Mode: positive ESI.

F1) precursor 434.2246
strong (>30%): 130.049 [C5H8NO3+] 147.075 [C5H11N2O3+] 173.128 [C8H17N2O2+] 234.109
medium (5-30%): 86.096 [C5H12N+] 128.107 [C7H14NO+] 136.074 [C8H10NO+] 170.044 [C7H8NO4+] 174.132 199.072 [C11H9N3O+•] 201.123 [C9H17N2O3+] 216.098 217.082 235.112
weak (<5%): 105.065 [C3H9N2O2+] 148.081 288.153 [C12H22N3O5+ (C5H10N2O3 lost)]
Identity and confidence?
Ion C17H32N5O8+, likely [M+H]+ of C17H31N5O8; structure open. Class: Polypeptides. tR 0.4 min.
Ranked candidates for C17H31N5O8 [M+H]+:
  CCC(C)C(NC(=O)C(N)CO)C(=O)NC(CO)C(=O)NC(CCC(N)=O)C(=O)O (in silico), p=8%
  CC(C)CC(NC(=O)C(N)CO)C(=O)NC(CO)C(=O)NC(CCC(N)=O)C(=O)O (in silico), p=7%
  not listed, p=85%

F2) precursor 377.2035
strong (>30%): 116.070 [C5H10NO2+] 161.091 [C6H13N2O3+] 171.076 [C7H11N2O3+]
medium (5-30%): 84.081 [C5H10N+] 98.059 [C5H8NO+] 118.085 [C5H12NO2+] 127.087 129.102 130.085 [C6H12NO2+] 143.081 [C6H11N2O2+] 143.117 [C7H15N2O+] 145.096 [C6H13N2O2+] 155.080 [C7H11N2O2+] 172.080 173.091 [C7H13N2O3+] 189.087 189.122 [C8H17N2O3+ (C7H12N2O4 lost)] 214.120 242.112 [C10H16N3O4+ (C5H13NO3 lost)]
weak (<5%): 126.056 280.132
Identity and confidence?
Ion C15H29N4O7+, likely [M+H]+ of C15H28N4O7; structure open. tR 0.5 min.
Ranked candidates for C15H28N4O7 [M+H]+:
  CC(NC(=O)C(NC(=O)C(N)CO)C(C)O)C(=O)NC(C(=O)O)C(C)C (in silico), p=20%
  not listed, p=80%

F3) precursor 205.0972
strong (>30%): 118.065 [C8H8N+ (C3H5NO2 lost)] 132.080 [C9H10N+ (C2H3NO2 lost)] 143.072 [C10H9N+•] 144.080 [C10H10N+ (CH3NO2 lost)] 146.060 [C9H8NO+ (C2H5NO lost)]
medium (5-30%): 91.054 [C7H7+ (C4H6N2O2 lost)] 115.053 [C9H7+ (C2H6N2O2 lost)] 117.058 119.068 130.065 [C9H8N+ indolylmethyl (quinolinium)] 142.064 [C10H8N+ (CH5NO2 lost)] 147.063 159.091 [C10H11N2+ tryptophan immonium] 170.060 [C11H8NO+ (H2O + NH3 lost)] 188.070 [C11H10NO2+ (NH3 lost)]
Best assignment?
[M+H]+, C11H12N2O2, NC(Cc1c[nH]c2ccccc12)C(=O)O, Tryptophan [level 2] Isomers are not excluded. (Indoles and derivatives). tR 0.9 min.

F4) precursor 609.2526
strong (>30%): 136.075 [C8H10NO+] 260.124
medium (5-30%): 137.078 157.096 [C7H13N2O2+] 163.071 [C5H11N2O4+] 185.093 [C11H11N3+•] 187.072 [C8H7N6+] 242.112 [C10H16N3O4+] 261.126 423.184
weak (<5%): 70.065 [C4H8N+] 159.076 [C6H11N2O3+] 350.138
Which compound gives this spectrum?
Ion C26H37N6O11+, likely [M+H]+ of C26H36N6O11; structure open. Class: Polypeptides. tR 1.0 min.

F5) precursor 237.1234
strong (>30%): 120.080
medium (5-30%): 103.054 [C8H7+ (C4H10N2O3 lost)] 121.084 166.086 [C9H12NO2+ (C3H5NO lost)]
weak (<5%): 131.045 [C4H7N2O3+ (C8H10 lost)] 149.058 [C9H9O2+ (C3H8N2O lost)]
Identity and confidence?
Ion C12H17N2O3+, likely [M+H]+ of C12H16N2O3; structure open. Class: Carboxylic acids and derivatives. tR 1.0 min.
Ranked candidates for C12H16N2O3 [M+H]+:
  2-(ethylcarbamoylamino)-3-phenylpropanoic acid, CCNC(=O)NC(Cc1ccccc1)C(=O)O, p=14%
  Ala-phe, CC(N)C(=O)NC(Cc1ccccc1)C(=O)O, p=11%
  beta-Ala-Phe, NCCC(=O)NC(Cc1ccccc1)C(=O)O, p=5%
  not listed, p=70%

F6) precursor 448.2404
strong (>30%): 119.081 [C4H11N2O2+] 195.076 [C9H11N2O3+] 230.114
medium (5-30%): 74.060 [C3H8NO+] 84.044 [C4H6NO+] 86.097 [C5H12N+] 101.070 [C4H9N2O+] 120.084 132.101 [C6H14NO2+] 140.070 [C7H10NO2+] 169.060 [C7H9N2O3+] 170.091 [C7H12N3O2+] 171.076 [C7H11N2O3+] 173.128 [C8H17N2O2+] 178.049 [C9H8NO3+] 185.092 [C8H13N2O3+] 186.088 198.087 [C8H12N3O3+] 199.073 201.124 202.118 [C8H16N3O3+] 211.070 [C9H11N2O4+] 212.103 [C9H14N3O3+] 213.087 216.097 [C8H14N3O4+] 219.134 231.115 239.065 [C10H11N2O5+] 266.150 282.107 299.135 317.146 329.183 370.160 [C16H24N3O7+ (C2H10N2O lost)] 430.229 [C18H32N5O7+ (H2O lost)]
weak (<5%): 168.066
Which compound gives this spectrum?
Ion C18H34N5O8+, likely [M+H]+ of C18H33N5O8; structure open. tR 1.0 min.
Ranked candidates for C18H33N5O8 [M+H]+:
  CC(C)CC(NC(=O)C(CO)NC(=O)C(CCC(N)=O)NC(=O)C(N)C(C)O)C(=O)O (in silico), p=15%
  CCC(C)C(NC(=O)C(CO)NC(=O)C(CCC(N)=O)NC(=O)C(N)C(C)O)C(=O)O (in silico), p=5%
  not listed, p=80%

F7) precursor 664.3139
strong (>30%): 203.102 [C8H15N2O4+] 216.097 [C8H14N3O4+] 231.097 [C9H15N2O5+] 446.187 664.315 [C26H46N7O13+ precursor]
medium (5-30%): 101.071 [C4H9N2O+] 105.066 [C3H9N2O2+] 132.099 181.058 188.102 [C7H14N3O3+] 198.088 199.071 204.101 [C12H14NO2+] 217.100 219.134 [C10H15N6+] 285.119 [C11H17N4O5+] 286.105 300.120 303.126 [C10H23O10+] 317.147 318.131 329.181 330.163 335.156 347.192 373.134 [C14H21N4O8+] 416.218 417.200 418.198 428.179 434.227 [C22H32N3O6+] 515.208 533.221 534.225 622.032 646.303 [C26H44N7O12+ (H2O lost)]
Which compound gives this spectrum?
Ion C26H46N7O13+, likely [M+H]+ of C26H45N7O13; structure open. Class: Carboxylic acids and derivatives. tR 1.2 min.
Ranked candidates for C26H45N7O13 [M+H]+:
  CC(C)CC(NC(=O)C(CO)NC(=O)C(CCC(N)=O)NC(=O)C(CO)NC(=O)C(CCC(=O)O)NC(=O)C(N)C(C)O)C(=O)O (in silico), p=13%
  not listed, p=87%

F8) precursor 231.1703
strong (>30%): 72.081 [C4H10N+ (C7H13NO3 lost)]
medium (5-30%): 86.097 [C5H12N+ (C6H11NO3 lost)] 132.101 [C6H14NO2+ (C5H9NO lost)]
Annotation?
Ion C11H23N2O3+, likely [M+H]+ of C11H22N2O3; structure open. Class: Carboxylic acids and derivatives. tR 1.3 min.
Ranked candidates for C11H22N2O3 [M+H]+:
  Valylleucine, CC(C)CC(NC(=O)C(N)C(C)C)C(=O)O, p=8%
  ValylIsoleucine, CCC(C)C(NC(=O)C(N)C(C)C)C(=O)O, p=5%
  not listed, p=87%

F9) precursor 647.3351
strong (>30%): 200.102 [C8H14N3O3+] 230.113 [C9H16N3O4+] 283.140 [C13H15N8+] 301.153 [C17H21N2O3+] 317.147 [C17H21N2O4+] 329.182 448.241 [C23H34N3O6+ (C3H13N5O5 lost)]
medium (5-30%): 89.070 [C3H9N2O+] 101.070 [C4H9N2O+] 119.081 [C4H11N2O2+] 132.102 [C6H14NO2+] 166.049 [C8H8NO3+] 183.076 [C8H11N2O3+] 201.108 202.118 [C8H16N3O3+] 212.102 [C9H14N3O3+] 213.086 [C9H13N2O4+] 216.097 [C8H14N3O4+] 219.133 [C9H19N2O4+] 231.118 299.134 300.166 [C12H22N5O4+] 318.174 330.171 347.192 348.195 370.162 [C18H26O8+•] 411.200 429.212 430.229 431.217 498.230 516.240 629.326 630.324 647.339 [C26H47N8O11+ precursor]
Identity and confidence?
Ion C26H47N8O11+, likely [M+H]+ of C26H46N8O11; structure open. Class: Carboxylic acids and derivatives. tR 1.4 min.
Ranked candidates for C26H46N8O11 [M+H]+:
  CC(C)CC(NC(=O)C(CO)NC(=O)C(CCC(N)=O)NC(=O)C(NC(=O)C(CCC(N)=O)NC(=O)C(C)N)C(C)O)C(=O)O (in silico), p=19%
  not listed, p=81%

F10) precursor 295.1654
strong (>30%): 136.075 [C8H10NO+ (C7H13NO3 lost)]
medium (5-30%): 91.053 [C7H7+] 119.048 [C8H7O+ (C7H16N2O3 lost)] 137.078
Identity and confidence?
C15H22N2O4, seen as [M+H]+. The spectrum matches H-Tyr-Leu-OH, CC(C)CC(NC(=O)C(N)Cc1ccc(O)cc1)C(=O)O (MSI level 2). The spectrum does not separate it from H-Tyr-Ile-OH (CCC(C)C(NC(=O)C(N)Cc1ccc(O)cc1)C(=O)O). Class: Organic acids and derivatives > Carboxylic acids and derivatives. tR 2.2 min.

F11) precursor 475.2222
strong (>30%): 199.107 [C9H15N2O3+] 227.102 [C10H15N2O4+]
medium (5-30%): 70.065 [C4H8N+] 150.058 [C5H12NO2S+] 183.112 [C9H15N2O2+] 200.111 201.123 [C9H17N2O3+] 228.105 229.117 [C10H17N2O4+] 249.127 326.171 475.221 [C20H35N4O7S+ precursor]
What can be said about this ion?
Ion C20H35N4O7S+, likely [M+H]+ of C20H34N4O7S; structure open. Class: Polypeptides. tR 2.4 min.
Ranked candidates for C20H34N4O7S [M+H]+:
  CSCCC(NC(=O)C(NC(=O)C(CCC(=O)O)NC(=O)C1CCCN1)C(C)C)C(=O)O (in silico), p=23%
  not listed, p=77%

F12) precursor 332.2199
strong (>30%): 86.097 [C5H12N+] 132.102 [C6H14NO2+] 170.062 173.129 [C8H17N2O2+ (C7H13NO3 lost)] 219.135 [C12H17N3O+•]
medium (5-30%): 115.054 [C9H7+] 125.108 [C7H13N2+] 128.107 [C7H14NO+] 130.065 [C9H8N+] 132.081 [C9H10N+] 133.105 142.065 [C10H8N+ (C5H22N2O5 lost)] 144.083 155.118 159.092 [C10H11N2+ (C5H19NO5 lost)] 171.065 174.132 183.114 201.124 220.137 246.156 271.176
weak (<5%): 120.080 133.088
Annotation?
Ion C15H30N3O5+, likely [M+H]+ of C15H29N3O5; structure open. tR 3.1 min.
Ranked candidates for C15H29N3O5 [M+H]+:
  Ile-Ser-Ile, CCC(C)C(N)C(=O)NC(CO)C(=O)NC(C(=O)O)C(C)CC, p=11%
  Leu-Ser-Leu, CC(C)CC(N)C(=O)NC(CO)C(=O)NC(CC(C)C)C(=O)O, p=6%
  Ile-Ser-Leu, CCC(C)C(N)C(=O)NC(CO)C(=O)NC(CC(C)C)C(=O)O, p=4%
  Leu-Ser-Ile, CCC(C)C(NC(=O)C(CO)NC(=O)C(N)CC(C)C)C(=O)O, p=4%
  not listed, p=75%

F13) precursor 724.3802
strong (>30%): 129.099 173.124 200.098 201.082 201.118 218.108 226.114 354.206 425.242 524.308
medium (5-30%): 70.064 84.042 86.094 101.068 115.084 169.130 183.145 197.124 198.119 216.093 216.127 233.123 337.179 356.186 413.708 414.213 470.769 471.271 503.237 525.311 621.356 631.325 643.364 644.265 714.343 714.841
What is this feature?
No annotation. tR 3.3 min.

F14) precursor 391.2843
strong (>30%): 179.034 [C9H7O4+] 355.262 [C24H35O2+ (2 H2O lost)]
medium (5-30%): 105.070 [C8H9+] 119.085 [C9H11+] 121.097 131.083 133.100 [C10H13+] 135.117 [C10H15+] 145.099 147.113 157.101 [C12H13+] 159.117 [C12H15+] 161.134 173.131 [C13H17+] 177.127 [C12H17O+] 180.036 185.129 187.148 [C14H19+] 197.042 199.146 213.162 [C16H21+ (C8H18O4 lost)] 227.180 241.197 247.170 297.077 299.092 337.253 356.263 373.272 [C24H37O3+ (H2O lost)]
weak (<5%): 127.078 160.115 163.114 189.126 [C13H17O+] 195.134 211.150 338.254
What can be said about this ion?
The ion is C24H39O4+. Class: Steroids and steroid derivatives. tR 5.0 min.
Ranked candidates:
  3beta,6beta-Dihydroxychol-4-en-24-oic Acid, CC(CCC(=O)O)C1CCC2C3CC(O)C4=CC(O)CCC4(C)C3CCC12C as [M+H]+, p=8%
  3beta,7beta-Dihydroxychol-5-en-24-oic Acid, CC(CCC(=O)O)C1CCC2C3C(O)C=C4CC(O)CCC4(C)C3CCC12C as [M+H]+, p=5%
  Muricholic acid, CC(CCC(=O)O)C1CCC2C3C(O)C(O)C4CC(O)CCC4(C)C3CCC12C as [M+H-H2O]+, p=5%
  not listed, p=82%

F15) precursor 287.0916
strong (>30%): 147.043 [C9H7O2+ (C7H8O3 lost)] 167.033 [C8H7O4+ (C8H8O lost)]
medium (5-30%): 119.048 [C8H7O+ (C8H8O4 lost)] 168.036 287.091 [C16H15O5+ precursor]
Which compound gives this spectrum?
Level 2: Sakuranetin | C16H14O5 | [M+H]+ | COc1cc(O)c2c(c1)OC(c1ccc(O)cc1)CC2=O. Compound class: Flavonoids. tR 5.2 min.

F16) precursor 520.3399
strong (>30%): 184.073 [C5H15NO4P+]
medium (5-30%): 86.096 [C5H12N+] 104.106 [C5H14NO+] 124.999 [C2H6O4P+] 185.076 520.340 [C26H51NO7P+ precursor]
What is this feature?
Level 3: LPC 18:2 | C26H50NO7P | [M+H]+. tR 6.3 min.

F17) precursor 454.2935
strong (>30%): 313.274 [C19H37O3+ (C2H8NO4P lost)]
medium (5-30%): 282.280 314.278
weak (<5%): 283.283
Which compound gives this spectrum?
LPE 16:0, C21H44NO7P, [M+H]+; lysophosphatidylethanolamine by its class-specific fragments. The spectrum gives chain length, not branching or attachment site. tR 6.4 min.

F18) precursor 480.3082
strong (>30%): 339.289 [C21H39O3+ (C2H8NO4P lost)]
medium (5-30%): 308.296 340.293
weak (<5%): 309.299
Identity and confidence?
Fragments are those of a lysophosphatidylethanolamine. Mass fits LPE 18:1, C23H46NO7P, as [M+H]+. Double-bond position and branching are not determined. tR 6.6 min.

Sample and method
Sample origin: Mus musculus
Mass spectrometer: impact
Sample: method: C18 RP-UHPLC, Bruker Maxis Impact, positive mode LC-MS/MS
Tags: GNPS, Metabolomics, mus musculus
MassIVE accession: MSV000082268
